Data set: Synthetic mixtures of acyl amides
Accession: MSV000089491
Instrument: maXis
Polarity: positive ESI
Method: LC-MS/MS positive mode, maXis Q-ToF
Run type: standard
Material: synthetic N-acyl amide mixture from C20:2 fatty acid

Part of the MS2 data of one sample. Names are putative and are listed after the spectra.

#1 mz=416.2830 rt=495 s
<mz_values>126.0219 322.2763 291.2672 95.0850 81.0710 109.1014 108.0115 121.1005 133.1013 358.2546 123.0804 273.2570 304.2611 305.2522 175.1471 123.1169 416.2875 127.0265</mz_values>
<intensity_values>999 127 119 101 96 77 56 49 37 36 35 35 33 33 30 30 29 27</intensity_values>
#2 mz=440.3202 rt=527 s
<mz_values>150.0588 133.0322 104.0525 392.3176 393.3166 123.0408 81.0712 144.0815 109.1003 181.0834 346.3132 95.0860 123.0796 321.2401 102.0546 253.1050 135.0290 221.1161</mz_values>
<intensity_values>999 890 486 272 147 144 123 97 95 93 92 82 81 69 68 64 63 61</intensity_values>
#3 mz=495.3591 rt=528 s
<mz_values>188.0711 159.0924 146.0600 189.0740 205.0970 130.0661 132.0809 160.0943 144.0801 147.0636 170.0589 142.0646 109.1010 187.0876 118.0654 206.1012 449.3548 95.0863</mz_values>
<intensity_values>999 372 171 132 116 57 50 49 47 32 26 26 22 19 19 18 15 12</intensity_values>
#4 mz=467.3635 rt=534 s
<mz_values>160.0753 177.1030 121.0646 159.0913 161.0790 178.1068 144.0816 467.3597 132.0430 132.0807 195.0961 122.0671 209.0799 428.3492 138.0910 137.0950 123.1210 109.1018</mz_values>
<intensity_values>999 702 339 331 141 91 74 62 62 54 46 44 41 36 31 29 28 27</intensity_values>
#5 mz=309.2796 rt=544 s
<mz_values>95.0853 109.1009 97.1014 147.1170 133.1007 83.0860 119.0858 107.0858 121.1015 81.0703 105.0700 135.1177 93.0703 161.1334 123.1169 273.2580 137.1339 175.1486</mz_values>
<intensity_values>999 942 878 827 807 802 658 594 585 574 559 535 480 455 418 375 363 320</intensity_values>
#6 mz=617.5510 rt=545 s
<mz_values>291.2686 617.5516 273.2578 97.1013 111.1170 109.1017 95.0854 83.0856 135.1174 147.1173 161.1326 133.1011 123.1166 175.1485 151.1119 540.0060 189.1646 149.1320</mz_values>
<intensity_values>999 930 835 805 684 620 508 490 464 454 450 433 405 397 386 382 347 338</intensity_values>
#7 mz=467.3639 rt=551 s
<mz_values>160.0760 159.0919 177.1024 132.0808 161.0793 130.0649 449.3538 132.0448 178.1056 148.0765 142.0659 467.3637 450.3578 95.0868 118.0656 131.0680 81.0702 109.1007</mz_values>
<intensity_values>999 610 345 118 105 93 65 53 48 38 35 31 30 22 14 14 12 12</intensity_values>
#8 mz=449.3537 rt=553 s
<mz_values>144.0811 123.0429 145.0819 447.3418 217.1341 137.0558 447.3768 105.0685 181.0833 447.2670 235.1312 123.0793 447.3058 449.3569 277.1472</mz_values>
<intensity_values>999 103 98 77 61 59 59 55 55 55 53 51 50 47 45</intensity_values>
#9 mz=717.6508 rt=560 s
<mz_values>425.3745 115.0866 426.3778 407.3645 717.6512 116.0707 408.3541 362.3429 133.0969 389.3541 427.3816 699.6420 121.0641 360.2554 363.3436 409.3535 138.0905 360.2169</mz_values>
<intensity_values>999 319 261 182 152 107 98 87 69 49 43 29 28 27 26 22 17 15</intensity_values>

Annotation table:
1 (416.2830): Ion C22H42NO4S+, likely [M+H]+ of C22H41NO4S; structure open. Likely class: Fatty Acyls. (p = 0.76).
Fragment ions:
95.0850: C7H11+
108.0115: C2H6NO2S+
109.1014: C8H13+
121.1005: C9H13+
126.0219: C2H8NO3S+
416.2875: C22H42NO4S+ (precursor)
2 (440.3202): Ion C25H46NO3S+, likely [M+H]+ of C25H45NO3S; structure open.
Fragment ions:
95.0860: C7H11+
102.0546: C4H8NO2+
104.0525: C4H10NS+
109.1003: C8H13+
123.0796: C8H11O+
133.0322: C5H9O2S+
150.0588: C5H12NO2S+
3 (495.3591): Ion formula C31H47N2O3+; adduct and structure open. Likely class: Carboxylic acids and derivatives.
Fragment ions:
130.0661: C9H8N+
132.0809: C9H10N+
146.0600: C9H8NO+
159.0924: C10H11N2+
188.0711: C11H10NO2+
205.0970: C11H13N2O2+
4 (467.3635): Ion C30H47N2O2+, likely [M+H]+ of C30H46N2O2; structure open.
Fragment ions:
121.0646: C8H9O+
132.0807: C9H10N+
159.0913: C10H11N2+
160.0753: C10H10NO+
177.1030: C10H13N2O+
467.3597: C30H47N2O2+ (precursor)
5 (309.2796): Ion formula C20H37O2+; adduct and structure open. (p = 0.99).
Fragment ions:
81.0703: C6H9+
83.0860: C6H11+
93.0703: C7H9+
95.0853: C7H11+
97.1014: C7H13+
105.0700: C8H9+
107.0858: C8H11+
109.1009: C8H13+
119.0858: C9H11+
121.1015: C9H13+
123.1169: C9H15+
133.1007: C10H13+
135.1177: C10H15+
147.1170: C11H15+
161.1334: C12H17+
273.2580: C20H33+ (loss of 2 H2O)
6 (617.5510): Ion formula C40H73O4+; adduct and structure open. (p = 0.99).
Fragment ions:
83.0856: C6H11+
95.0854: C7H11+
97.1013: C7H13+
109.1017: C8H13+
111.1170: C8H15+
123.1166: C9H15+
133.1011: C10H13+
135.1174: C10H15+
147.1173: C11H15+
149.1320: C11H17+
151.1119: C10H15O+
161.1326: C12H17+
175.1485: C13H19+
189.1646: C14H21+
273.2578: C20H33+
291.2686: C20H35O+
617.5516: C40H73O4+ (precursor)
7 (467.3639): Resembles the [M+H]+ spectrum of FA 20:2 amide of tryptophan (m/z 495.3581); the precursor differs by -CO. Likely C30H46N2O2, observed as [M+H]+. The formula is firmer than the structure.
Fragment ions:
118.0656: C8H8N+
130.0649: C9H8N+
132.0808: C9H10N+
142.0659: C10H8N+
159.0919: C10H11N2+
160.0760: C10H10NO+
177.1024: C10H13N2O+
449.3538: C30H45N2O+ (loss of H2O)
467.3637: C30H47N2O2+ (precursor)
8 (449.3537): Ion C30H45N2O+, likely [M+H]+ of C30H44N2O; structure open. (p = 0.94).
Fragment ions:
217.1341: C13H17N2O+
449.3569: C30H45N2O+ (precursor)
9 (717.6508): Ion C45H85N2O4+; neutral C45H84N2O4, RDBE 5; structure open.
Fragment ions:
115.0866: C5H11N2O+
116.0707: C5H10NO2+
133.0969: C5H13N2O2+
362.3429: C24H44NO+
389.3541: C25H45N2O+
407.3645: C25H47N2O2+
425.3745: C25H49N2O3+
717.6512: C45H85N2O4+ (precursor)
